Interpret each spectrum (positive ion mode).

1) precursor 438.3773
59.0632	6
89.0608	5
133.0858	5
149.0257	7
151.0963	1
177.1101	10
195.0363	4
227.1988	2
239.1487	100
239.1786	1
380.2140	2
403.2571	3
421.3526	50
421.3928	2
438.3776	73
Likely formula C23H48O6 ([M+NH4]+, ion C23H52NO6+). Retention 0.1 min.
Annotated peaks: 239.1487: C10H23O6+; 421.3526: C23H49O6+; 438.3776: precursor
Chance of each structure for C23H48O6 [M+NH4]+: 2-[2-[2-[2-(2-tridecoxyethoxy)ethoxy]ethoxy]ethoxy]ethanol, CCCCCCCCCCCCCOCCOCCOCCOCCOCCO, p=13%; CCCCCCCCCCCC(C)OCCOCCOCCOCCOCCO (in silico), p=5%; other, p=82%

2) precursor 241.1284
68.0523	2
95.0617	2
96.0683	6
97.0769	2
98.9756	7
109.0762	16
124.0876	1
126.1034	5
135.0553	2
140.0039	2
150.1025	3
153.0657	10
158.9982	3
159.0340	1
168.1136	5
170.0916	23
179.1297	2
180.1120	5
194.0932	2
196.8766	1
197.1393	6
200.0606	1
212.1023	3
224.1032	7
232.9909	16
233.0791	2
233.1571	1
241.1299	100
[M+H]+ of C10H16N4O3: Anserine, Cn1cncc1CC(NC(=O)CCN)C(=O)O. Retention 0.5 min.
Annotated peaks: 97.0769: C5H9N2+; 109.0762: C6H9N2+; 124.0876: C6H10N3+; 126.1034: C6H12N3+; 135.0553: C7H7N2O+; 150.1025: C8H12N3+; 153.0657: C7H9N2O2+; 168.1136: C8H14N3O+; 170.0916: C7H12N3O2+; 179.1297: C9H15N4+; 194.0932: C9H12N3O2+; 197.1393: C9H17N4O+; 212.1023: C9H14N3O3+; 224.1032: C10H14N3O3+; 241.1299: precursor
Chance of each structure for C10H16N4O3 [M+H]+: Anserine, Cn1cncc1CC(NC(=O)CCN)C(=O)O, p=91%; other, p=9%

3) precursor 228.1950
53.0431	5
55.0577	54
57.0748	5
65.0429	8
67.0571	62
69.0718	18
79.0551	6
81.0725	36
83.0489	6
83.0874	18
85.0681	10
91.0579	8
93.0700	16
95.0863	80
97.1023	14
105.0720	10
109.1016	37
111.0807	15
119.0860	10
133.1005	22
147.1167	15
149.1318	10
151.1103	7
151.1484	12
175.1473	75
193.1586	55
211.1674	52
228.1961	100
Ion formula C13H26NO2+; adduct and structure open. Retention 0.5 min.
Annotated peaks: 79.0551: C6H7+; 83.0489: C5H7O+; 93.0700: C7H9+; 95.0863: C7H11+; 97.1023: C7H13+; 109.1016: C8H13+; 111.0807: C7H11O+; 119.0860: C9H11+; 133.1005: C10H13+; 147.1167: C11H15+; 149.1318: C11H17+; 151.1484: C11H19+; 175.1473: C13H19+; 193.1586: C13H21O+; 228.1961: precursor

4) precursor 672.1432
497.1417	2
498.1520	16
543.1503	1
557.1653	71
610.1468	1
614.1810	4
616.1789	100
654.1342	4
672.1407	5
The ion is best explained as C27H26F3KN7O8+. Retention 0.7 min.
Annotated peaks: 614.1810: C27H26F2N7O8+; 616.1789: C27H25F3N7O7+; 654.1342: C27H24F3KN7O7+; 672.1407: precursor

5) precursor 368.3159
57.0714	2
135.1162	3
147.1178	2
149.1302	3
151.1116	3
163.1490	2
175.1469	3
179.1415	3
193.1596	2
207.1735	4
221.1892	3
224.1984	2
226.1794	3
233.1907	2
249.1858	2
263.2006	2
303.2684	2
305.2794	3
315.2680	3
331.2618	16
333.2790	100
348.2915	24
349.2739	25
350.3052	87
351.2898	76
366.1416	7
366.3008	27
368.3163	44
Ion formula C22H42NO3+; adduct and structure open. Retention 1.0 min.
Annotated peaks: 207.1735: C14H23O+; 333.2790: C22H37O2+; 350.3052: C22H40NO2+; 351.2898: C22H39O3+; 368.3163: precursor
Chance of each structure for C22H38O3 [M+NH4]+: 3,4-Dimethyl-5-pentyl-2-furanundecanoic acid, CCCCCc1oc(CCCCCCCCCCC(=O)O)c(C)c1C, p=6%; 13-(3,4-dimethyl-5-propylfuran-2-yl)-tridecanoic acid, CCCc1oc(CCCCCCCCCCCCC(=O)O)c(C)c1C, p=4%; other, p=90%

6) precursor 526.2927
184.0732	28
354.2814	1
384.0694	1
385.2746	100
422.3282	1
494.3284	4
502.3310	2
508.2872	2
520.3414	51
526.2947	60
Ion formula C27H45NO7P+; adduct and structure open. Retention 1.2 min.
Annotated peaks: 184.0732: C5H15NO4P+; 385.2746: C25H37O3+; 526.2947: precursor

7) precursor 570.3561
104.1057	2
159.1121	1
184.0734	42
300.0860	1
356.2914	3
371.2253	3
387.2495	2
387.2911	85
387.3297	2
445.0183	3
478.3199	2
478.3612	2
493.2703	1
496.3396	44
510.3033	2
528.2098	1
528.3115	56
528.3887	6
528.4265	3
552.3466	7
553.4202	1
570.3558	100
Lipid: LPC 22:5 (C30H52NO7P, [M+H]+). Retention 1.5 min.
Annotated peaks: 184.0734: C5H15NO4P+; 387.2911: C25H39O3+; 528.3115: C27H47NO7P+; 552.3466: C30H51NO6P+; 570.3558: precursor

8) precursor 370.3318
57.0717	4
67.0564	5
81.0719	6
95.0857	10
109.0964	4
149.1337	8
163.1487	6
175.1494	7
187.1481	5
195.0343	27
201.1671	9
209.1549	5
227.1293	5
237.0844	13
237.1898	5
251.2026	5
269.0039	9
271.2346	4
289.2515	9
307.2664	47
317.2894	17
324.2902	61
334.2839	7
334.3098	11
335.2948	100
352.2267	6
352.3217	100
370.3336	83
Ion formula C22H44NO3+; adduct and structure open. Retention 1.5 min.
Annotated peaks: 95.0857: C7H11+; 163.1487: C12H19+; 187.1481: C14H19+; 289.2515: C20H33O+; 324.2902: C20H38NO2+; 334.3098: C22H40NO+; 335.2948: C22H39O2+; 352.3217: C22H42NO2+; 370.3336: precursor

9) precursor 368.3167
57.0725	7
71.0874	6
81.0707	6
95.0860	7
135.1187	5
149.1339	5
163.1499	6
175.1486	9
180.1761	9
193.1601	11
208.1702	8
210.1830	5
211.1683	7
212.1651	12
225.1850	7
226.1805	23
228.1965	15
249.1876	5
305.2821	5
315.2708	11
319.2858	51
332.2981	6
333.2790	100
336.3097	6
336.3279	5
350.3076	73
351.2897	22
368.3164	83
Ion formula C22H42NO3+; adduct and structure open. Retention 1.6 min.
Annotated peaks: 81.0707: C6H9+; 95.0860: C7H11+; 175.1486: C13H19+; 208.1702: C13H22NO+; 212.1651: C12H22NO2+; 225.1850: C14H25O2+; 226.1805: C13H24NO2+; 228.1965: C13H26NO2+; 319.2858: C21H37NO+•; 333.2790: C22H37O2+; 350.3076: C22H40NO2+; 351.2897: C22H39O3+; 368.3164: precursor

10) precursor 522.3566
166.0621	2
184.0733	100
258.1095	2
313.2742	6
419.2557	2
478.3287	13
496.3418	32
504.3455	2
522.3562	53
Ion formula C26H53NO7P+; adduct and structure open. Retention 1.6 min.
Annotated peaks: 184.0733: C5H15NO4P+; 313.2742: C19H37O3+; 478.3287: C24H49NO6P+; 496.3418: C24H51NO7P+; 522.3562: precursor

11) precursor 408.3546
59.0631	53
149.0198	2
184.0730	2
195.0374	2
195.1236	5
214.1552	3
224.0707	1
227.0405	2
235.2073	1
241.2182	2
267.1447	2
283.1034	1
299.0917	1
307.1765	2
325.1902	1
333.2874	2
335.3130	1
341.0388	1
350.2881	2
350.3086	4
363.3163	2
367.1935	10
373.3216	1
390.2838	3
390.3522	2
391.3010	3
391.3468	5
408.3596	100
No confident match or formula. Retention 1.7 min.

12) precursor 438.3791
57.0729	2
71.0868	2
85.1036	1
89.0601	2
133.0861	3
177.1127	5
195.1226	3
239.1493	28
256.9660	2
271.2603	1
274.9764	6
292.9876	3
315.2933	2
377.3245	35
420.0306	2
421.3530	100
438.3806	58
Likely formula C23H48O6 ([M+NH4]+, ion C23H52NO6+). Retention 1.8 min.
Annotated peaks: 239.1493: C10H23O6+; 377.3245: C21H45O5+; 421.3530: C23H49O6+; 438.3806: precursor
Chance of each structure for C23H48O6 [M+NH4]+: 2-[2-[2-[2-(2-tridecoxyethoxy)ethoxy]ethoxy]ethoxy]ethanol, CCCCCCCCCCCCCOCCOCCOCCOCCOCCO, p=30%; CCCCCCC(C)CCCCCOCCOCCOCCOCCOCCO (in silico), p=3%; other, p=67%

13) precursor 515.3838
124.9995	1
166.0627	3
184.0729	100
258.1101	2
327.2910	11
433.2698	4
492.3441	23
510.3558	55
Not annotated. Retention 2.0 min.

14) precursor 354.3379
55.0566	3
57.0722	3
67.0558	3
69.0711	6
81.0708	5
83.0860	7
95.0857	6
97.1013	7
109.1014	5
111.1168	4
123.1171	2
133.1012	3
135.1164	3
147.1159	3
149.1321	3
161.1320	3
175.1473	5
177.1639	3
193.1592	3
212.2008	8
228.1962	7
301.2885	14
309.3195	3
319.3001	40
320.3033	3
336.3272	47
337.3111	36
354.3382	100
Ion formula C22H44NO2+; adduct and structure open. Retention 2.6 min.
Annotated peaks: 81.0708: C6H9+; 83.0860: C6H11+; 95.0857: C7H11+; 97.1013: C7H13+; 109.1014: C8H13+; 111.1168: C8H15+; 123.1171: C9H15+; 133.1012: C10H13+; 135.1164: C10H15+; 149.1321: C11H17+; 161.1320: C12H17+; 177.1639: C13H21+; 193.1592: C13H21O+; 212.2008: C13H26NO+; 228.1962: C13H26NO2+; 301.2885: C22H37+; 319.3001: C22H39O+; 336.3272: C22H42NO+; 337.3111: C22H41O2+; 354.3382: precursor

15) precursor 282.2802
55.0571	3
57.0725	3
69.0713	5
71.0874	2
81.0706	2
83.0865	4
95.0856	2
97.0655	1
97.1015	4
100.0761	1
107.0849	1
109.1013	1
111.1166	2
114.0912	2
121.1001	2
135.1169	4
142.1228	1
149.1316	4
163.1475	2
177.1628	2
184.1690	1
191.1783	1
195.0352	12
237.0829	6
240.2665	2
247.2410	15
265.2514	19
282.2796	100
Ion formula C18H36NO+; adduct and structure open. Retention 2.7 min.
Annotated peaks: 81.0706: C6H9+; 83.0865: C6H11+; 95.0856: C7H11+; 97.0655: C6H9O+; 97.1015: C7H13+; 100.0761: C5H10NO+; 107.0849: C8H11+; 109.1013: C8H13+; 111.1166: C8H15+; 114.0912: C6H12NO+; 135.1169: C10H15+; 142.1228: C8H16NO+; 184.1690: C11H22NO+; 247.2410: C18H31+; 265.2514: C18H33O+; 282.2796: precursor

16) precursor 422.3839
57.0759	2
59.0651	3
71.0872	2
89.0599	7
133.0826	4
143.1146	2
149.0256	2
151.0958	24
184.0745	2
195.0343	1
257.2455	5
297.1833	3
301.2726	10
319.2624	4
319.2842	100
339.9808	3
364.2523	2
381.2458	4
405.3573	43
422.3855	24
Likely formula C23H48O5 ([M+NH4]+, ion C23H52NO5+). Class: Organooxygen compounds. Retention 2.8 min.
Annotated peaks: 151.0958: C6H15O4+; 319.2842: C18H39O4+; 405.3573: C23H49O5+; 422.3855: precursor

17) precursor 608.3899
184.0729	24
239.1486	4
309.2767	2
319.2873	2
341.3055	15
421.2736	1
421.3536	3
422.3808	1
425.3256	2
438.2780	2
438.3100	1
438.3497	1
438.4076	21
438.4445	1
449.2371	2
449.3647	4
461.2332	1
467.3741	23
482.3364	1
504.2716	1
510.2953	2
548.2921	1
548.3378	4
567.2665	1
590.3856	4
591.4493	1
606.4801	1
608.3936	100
Ion formula C30H59NO9P+; adduct and structure open. Class: Glycerophospholipids. Retention 2.9 min.
Annotated peaks: 184.0729: C5H15NO4P+; 239.1486: C10H23O6+; 341.3055: C21H41O3+; 421.3536: C23H49O6+; 425.3256: C25H45O5+; 449.3647: C28H49O4+; 467.3741: C28H51O5+; 548.3378: C27H51NO8P+; 608.3936: precursor

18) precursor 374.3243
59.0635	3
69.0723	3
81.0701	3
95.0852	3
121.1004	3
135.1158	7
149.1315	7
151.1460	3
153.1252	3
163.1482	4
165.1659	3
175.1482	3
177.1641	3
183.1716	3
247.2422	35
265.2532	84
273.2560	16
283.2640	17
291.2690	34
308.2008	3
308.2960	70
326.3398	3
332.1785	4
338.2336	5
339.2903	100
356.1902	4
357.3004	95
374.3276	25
Ion formula C21H44NO4+; adduct and structure open. Retention 3.0 min.
Annotated peaks: 163.1482: C12H19+; 247.2422: C18H31+; 265.2532: C18H33O+; 283.2640: C18H35O2+; 291.2690: C20H35O+; 308.2960: C20H38NO+; 339.2903: C21H39O3+; 357.3004: C21H41O4+; 374.3276: precursor

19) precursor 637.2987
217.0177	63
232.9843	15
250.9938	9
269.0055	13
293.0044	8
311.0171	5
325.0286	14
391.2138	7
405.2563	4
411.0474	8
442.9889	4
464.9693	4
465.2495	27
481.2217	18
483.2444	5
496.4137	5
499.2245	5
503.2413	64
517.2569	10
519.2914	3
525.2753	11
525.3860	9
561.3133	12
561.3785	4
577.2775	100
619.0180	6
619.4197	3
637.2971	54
Ion formula C34H46NaO10+; adduct and structure open. Retention 3.2 min.
Annotated peaks: 311.0171: C14H8NaO7+; 391.2138: C22H31O6+; 465.2495: C25H37O8+; 577.2775: C32H42NaO8+; 637.2971: precursor

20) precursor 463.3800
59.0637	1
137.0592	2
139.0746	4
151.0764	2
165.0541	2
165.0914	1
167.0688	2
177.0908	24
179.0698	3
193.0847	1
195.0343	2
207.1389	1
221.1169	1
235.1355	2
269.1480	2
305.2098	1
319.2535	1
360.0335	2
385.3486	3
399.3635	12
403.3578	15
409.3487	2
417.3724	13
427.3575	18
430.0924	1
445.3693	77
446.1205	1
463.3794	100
Likely formula C29H50O4 ([M+H]+, ion C29H51O4+). Retention 3.4 min.
Annotated peaks: 139.0746: C8H11O2+; 177.0908: C11H13O2+; 179.0698: C10H11O3+; 385.3486: C27H45O+; 399.3635: C28H47O+; 403.3578: C27H47O2+; 417.3724: C28H49O2+; 427.3575: C29H47O2+; 445.3693: C29H49O3+; 463.3794: precursor
Chance of each structure for C29H50O4 [M+H]+: CC1=C(C)C(=O)C2(CCC(C)(O)CCCC(C)CCCC(C)CCCC(C)C)OC2(C)C1=O, p=12%; Alpha-Tocospiro A, CC(=O)C1(O)C(C)=C(C)C(=O)C12CCC(C)(CCCC(C)CCCC(C)CCCC(C)C)O2, p=11%; CC1=C(CCC(C)(O)CCCC(C)CCCC(C)CCCC(C)C)C(=O)C2(C)OC2(C)C1=O, p=11%; CC(=O)C12OC(C)(CCCC(C)CCCC(C)CCCC(C)C)CCC1(O)C(=O)C(C)=C2C, p=5%; CC1=C2CCC(C)(CCCC(C)CCCC(C)CCCC(C)C)OC23OC3(C)C(C)(O)C1=O, p=3%; other, p=58%

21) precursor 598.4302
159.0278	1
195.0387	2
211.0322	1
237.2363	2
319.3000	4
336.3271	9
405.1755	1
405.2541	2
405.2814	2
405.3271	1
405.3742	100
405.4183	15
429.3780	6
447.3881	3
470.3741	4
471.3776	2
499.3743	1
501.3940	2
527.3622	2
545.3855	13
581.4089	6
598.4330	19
Likely formula C33H56O8 ([M+NH4]+, ion C33H60NO8+). Retention 3.9 min.
Annotated peaks: 336.3271: C22H42NO+; 405.3742: C27H49O2+; 545.3855: C33H53O6+; 598.4330: precursor
Chance of each structure for C33H56O8 [M+NH4]+: CCCCCCCCCCCCCCCCCCCCCc1cc(O)cc(OC2OC(C(=O)O)C(O)C(O)C2O)c1 (in silico), p=21%; other, p=79%

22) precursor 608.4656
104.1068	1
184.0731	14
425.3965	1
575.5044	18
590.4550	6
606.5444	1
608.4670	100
Fragments are those of a lysophosphatidylcholine. Mass fits LPC 24:0, C32H66NO7P, as [M+H]+. Retention 5.2 min.
Annotated peaks: 104.1068: C5H14NO+; 184.0731: C5H15NO4P+; 590.4550: C32H65NO6P+; 608.4670: precursor

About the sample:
Organism or sample type: Rattus norvegicus
Preparation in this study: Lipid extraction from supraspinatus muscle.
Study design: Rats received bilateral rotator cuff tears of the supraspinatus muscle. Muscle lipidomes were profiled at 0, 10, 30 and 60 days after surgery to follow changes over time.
This injection: material: supraspinatus muscle; time: 30 days after surgery; setting: left shoulder; health: rotator cuff tear
Project: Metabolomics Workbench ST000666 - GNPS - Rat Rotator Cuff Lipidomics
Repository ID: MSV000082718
